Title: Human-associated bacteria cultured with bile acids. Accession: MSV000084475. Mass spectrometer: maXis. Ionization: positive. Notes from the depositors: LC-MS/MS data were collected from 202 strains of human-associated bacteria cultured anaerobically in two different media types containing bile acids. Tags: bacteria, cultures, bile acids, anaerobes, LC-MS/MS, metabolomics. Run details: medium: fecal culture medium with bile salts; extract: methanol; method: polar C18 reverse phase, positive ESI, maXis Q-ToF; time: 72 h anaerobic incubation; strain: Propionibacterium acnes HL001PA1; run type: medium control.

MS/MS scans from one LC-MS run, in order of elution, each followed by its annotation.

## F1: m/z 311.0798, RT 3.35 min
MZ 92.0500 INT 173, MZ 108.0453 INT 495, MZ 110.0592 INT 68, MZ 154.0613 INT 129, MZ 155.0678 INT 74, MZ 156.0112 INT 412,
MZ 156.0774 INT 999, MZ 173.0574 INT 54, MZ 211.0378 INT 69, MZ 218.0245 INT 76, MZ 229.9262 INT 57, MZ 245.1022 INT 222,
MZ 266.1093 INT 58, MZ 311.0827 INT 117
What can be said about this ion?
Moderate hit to Sulfadimethoxine, COc1cc(NS(=O)(=O)c2ccc(N)cc2)nc(OC)n1; C12H14N4O4S as [M+H]+. The formula is firmer than the structure. The spectrum does not separate it from Sulfadoxine (COc1ncnc(NS(=O)(=O)c2ccc(N)cc2)c1OC). (Benzene and substituted derivatives).
Peak assignments: m/z 92.0500 C6H6N+ | m/z 108.0453 C6H6NO+ | m/z 110.0592 C6H8NO+ | m/z 154.0613 C6H8N3O2+ | m/z 156.0112 C6H6NO2S+ | m/z 156.0774 C6H10N3O2+ | m/z 245.1022 C12H13N4O2+ | m/z 311.0827 C12H15N4O4S+ precursor

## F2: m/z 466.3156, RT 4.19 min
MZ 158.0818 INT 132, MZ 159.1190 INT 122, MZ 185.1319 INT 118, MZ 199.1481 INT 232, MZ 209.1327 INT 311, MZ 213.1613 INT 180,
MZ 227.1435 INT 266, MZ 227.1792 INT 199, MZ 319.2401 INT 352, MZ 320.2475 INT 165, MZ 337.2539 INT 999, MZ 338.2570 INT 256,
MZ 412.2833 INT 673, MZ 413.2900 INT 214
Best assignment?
Level 3: C26H43NO6 | [M+H]+ | glycocholic acid or isomer | C(CC(C)C1CCC2C3C(O)CC4CC(O)CCC4(C)C3CC(O)C12C)C(=O)NCC(=O)O. Class: Lipids and lipid-like molecules / Steroids and steroid derivatives.
Peak assignments: m/z 158.0818 C7H12NO3+ | m/z 185.1319 C14H17+ | m/z 199.1481 C15H19+ | m/z 209.1327 C16H17+ | m/z 227.1435 C16H19O+ | m/z 227.1792 C17H23+ | m/z 319.2401 C24H31+ | m/z 337.2539 C24H33O+ | m/z 412.2833 C26H38NO3+ | m/z 413.2900 C23H41O6+

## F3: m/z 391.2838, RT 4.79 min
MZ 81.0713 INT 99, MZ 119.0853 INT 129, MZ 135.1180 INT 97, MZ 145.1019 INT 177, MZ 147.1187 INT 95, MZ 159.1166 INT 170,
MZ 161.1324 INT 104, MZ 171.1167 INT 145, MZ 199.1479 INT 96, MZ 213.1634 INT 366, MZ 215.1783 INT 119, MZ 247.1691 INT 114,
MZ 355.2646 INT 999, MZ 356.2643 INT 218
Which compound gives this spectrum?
[M+H-H2O]+, C24H40O5, CC(CCC(=O)O)C1CCC2C3C(O)CC4CC(O)CCC4(C)C3CC(O)C12C, cholic acid [level 2] The isomer CC(CCC(=O)O)C1CCC2(O)C3C(O)CC4CC(O)CCC4(C)C3CCC12C fits about as well. Compound class: Lipids and lipid-like molecules > Steroids and steroid derivatives.
Peak assignments: m/z 119.0853 C9H11+ | m/z 145.1019 C11H13+ | m/z 159.1166 C12H15+ | m/z 161.1324 C12H17+ | m/z 171.1167 C13H15+ | m/z 199.1479 C15H19+ | m/z 213.1634 C16H21+ | m/z 215.1783 C16H23+ | m/z 247.1691 C16H23O2+ | m/z 355.2646 C24H35O2+

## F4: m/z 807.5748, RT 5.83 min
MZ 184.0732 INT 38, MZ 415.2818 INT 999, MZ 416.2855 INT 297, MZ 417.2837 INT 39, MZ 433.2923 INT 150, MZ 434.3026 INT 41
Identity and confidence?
The ion is C48H80NaO8+. (p = 0.97)

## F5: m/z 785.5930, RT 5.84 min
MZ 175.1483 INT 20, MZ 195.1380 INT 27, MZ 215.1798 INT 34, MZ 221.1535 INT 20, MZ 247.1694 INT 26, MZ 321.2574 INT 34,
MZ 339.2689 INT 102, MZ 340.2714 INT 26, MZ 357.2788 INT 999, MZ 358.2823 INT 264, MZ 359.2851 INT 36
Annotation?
The ion is C48H81O8+. Likely class: Steroids and steroid derivatives. (p = 1.00).
Peak assignments: m/z 339.2689 C24H35O+ | m/z 357.2788 C24H37O2+
Candidates for C24H40O4 [2M+H]+, with the chance of each: Deoxycholic acid, CC(CCC(=O)O)C1CCC2C3CCC4CC(O)CCC4(C)C3CC(O)C12C 30% | ChenoDeoxyCholic acid, CC(CCC(=O)O)C1CCC2C3C(O)CC4CC(O)CCC4(C)C3CCC12C 13% | Hyodeoxycholic acid, CC(CCC(=O)O)C1CCC2C3CC(O)C4CC(O)CCC4(C)C3CCC12C 5% | CC(CCC(=O)O)C1CCC2C3CCC4CC(O)CCC4(C)C3C(O)CC12C 4% | 1beta,3alpha-Dihydroxy-5beta-cholan-24-oic Acid, CC(CCC(=O)O)C1CCC2C3CCC4CC(O)CC(O)C4(C)C3CCC12C 3% | other 45%

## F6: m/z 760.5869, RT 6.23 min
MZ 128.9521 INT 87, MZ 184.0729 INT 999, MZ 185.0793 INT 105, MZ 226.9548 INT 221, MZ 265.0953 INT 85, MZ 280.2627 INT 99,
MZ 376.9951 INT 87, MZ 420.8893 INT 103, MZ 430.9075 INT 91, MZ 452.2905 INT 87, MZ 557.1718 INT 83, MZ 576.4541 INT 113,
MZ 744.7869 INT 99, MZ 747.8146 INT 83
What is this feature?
phosphatidylcholine; PC 34:1; C42H82NO8P; [M+H]+.
Peak assignments: m/z 184.0729 C5H15NO4P+ | m/z 280.2627 C18H34NO+

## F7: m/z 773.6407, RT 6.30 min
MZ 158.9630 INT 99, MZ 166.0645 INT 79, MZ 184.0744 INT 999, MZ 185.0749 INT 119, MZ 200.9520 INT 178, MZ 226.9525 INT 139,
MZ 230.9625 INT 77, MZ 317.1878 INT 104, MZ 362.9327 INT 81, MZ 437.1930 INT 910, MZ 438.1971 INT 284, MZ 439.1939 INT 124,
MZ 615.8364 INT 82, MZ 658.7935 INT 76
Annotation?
No annotation.

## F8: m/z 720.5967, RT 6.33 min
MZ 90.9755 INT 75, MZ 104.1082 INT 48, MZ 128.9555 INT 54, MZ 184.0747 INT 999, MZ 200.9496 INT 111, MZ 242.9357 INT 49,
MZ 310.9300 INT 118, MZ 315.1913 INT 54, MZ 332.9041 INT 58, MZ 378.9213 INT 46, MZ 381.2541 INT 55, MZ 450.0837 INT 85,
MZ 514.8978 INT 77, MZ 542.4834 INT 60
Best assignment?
Unassigned.

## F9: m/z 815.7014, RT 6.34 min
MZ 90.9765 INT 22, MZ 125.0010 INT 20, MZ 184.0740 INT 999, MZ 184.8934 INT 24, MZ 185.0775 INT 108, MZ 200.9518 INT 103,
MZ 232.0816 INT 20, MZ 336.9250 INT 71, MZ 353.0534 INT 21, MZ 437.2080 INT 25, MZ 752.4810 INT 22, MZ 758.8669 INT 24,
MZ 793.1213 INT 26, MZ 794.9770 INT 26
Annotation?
SM 42:1;O2, C47H95N2O6P, [M+H]+; sphingomyelin by its class-specific fragments. Sum composition; the individual chains are not resolved.
Peak assignments: m/z 184.0740 C5H15NO4P+

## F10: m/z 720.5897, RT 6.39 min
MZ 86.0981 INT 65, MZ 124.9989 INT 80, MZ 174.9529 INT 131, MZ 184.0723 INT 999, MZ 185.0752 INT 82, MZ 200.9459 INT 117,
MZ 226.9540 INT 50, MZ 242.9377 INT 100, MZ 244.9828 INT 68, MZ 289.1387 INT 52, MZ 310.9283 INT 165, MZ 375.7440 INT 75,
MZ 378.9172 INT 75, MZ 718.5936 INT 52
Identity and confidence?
Lipid: PC O-32:0 (C40H82NO7P, [M+H]+). Sum composition; the individual chains are not resolved.
Peak assignments: m/z 124.9989 C2H6O4P+ | m/z 184.0723 C5H15NO4P+

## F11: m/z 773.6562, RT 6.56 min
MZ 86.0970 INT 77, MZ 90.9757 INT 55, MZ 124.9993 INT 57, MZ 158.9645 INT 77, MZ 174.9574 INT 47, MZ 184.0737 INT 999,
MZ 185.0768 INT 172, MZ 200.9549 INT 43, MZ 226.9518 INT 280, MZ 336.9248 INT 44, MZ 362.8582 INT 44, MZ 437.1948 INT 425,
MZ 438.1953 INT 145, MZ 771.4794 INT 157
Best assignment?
Lipid: SM 39:1;O2 (C44H89N2O6P, [M+H]+). Sum composition; the individual chains are not resolved.
Peak assignments: m/z 86.0970 C5H12N+ | m/z 124.9993 C2H6O4P+ | m/z 184.0737 C5H15NO4P+

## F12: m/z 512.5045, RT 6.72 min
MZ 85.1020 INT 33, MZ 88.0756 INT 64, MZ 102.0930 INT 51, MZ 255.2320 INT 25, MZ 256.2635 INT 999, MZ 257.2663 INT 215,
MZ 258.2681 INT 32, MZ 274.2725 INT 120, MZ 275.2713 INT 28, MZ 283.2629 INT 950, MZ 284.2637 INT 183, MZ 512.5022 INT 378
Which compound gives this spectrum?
The ion is C32H66NO3+. (p = 0.99).
Peak assignments: m/z 88.0756 C4H10NO+ | m/z 256.2635 C16H34NO+ | m/z 274.2725 C16H36NO2+ | m/z 283.2629 C18H35O2+ | m/z 512.5022 C32H66NO3+ precursor

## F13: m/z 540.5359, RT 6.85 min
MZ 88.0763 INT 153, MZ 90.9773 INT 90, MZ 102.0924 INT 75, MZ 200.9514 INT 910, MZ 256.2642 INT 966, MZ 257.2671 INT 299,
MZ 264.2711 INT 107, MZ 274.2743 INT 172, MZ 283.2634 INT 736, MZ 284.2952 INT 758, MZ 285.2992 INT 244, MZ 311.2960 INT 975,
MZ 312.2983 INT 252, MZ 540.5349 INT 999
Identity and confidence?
The ion is C34H70NO3+. (p = 0.99).
Peak assignments: m/z 88.0763 C4H10NO+ | m/z 256.2642 C16H34NO+ | m/z 274.2743 C16H36NO2+ | m/z 283.2634 C18H35O2+ | m/z 284.2952 C18H38NO+ | m/z 311.2960 C20H39O2+ | m/z 540.5349 C34H70NO3+ precursor
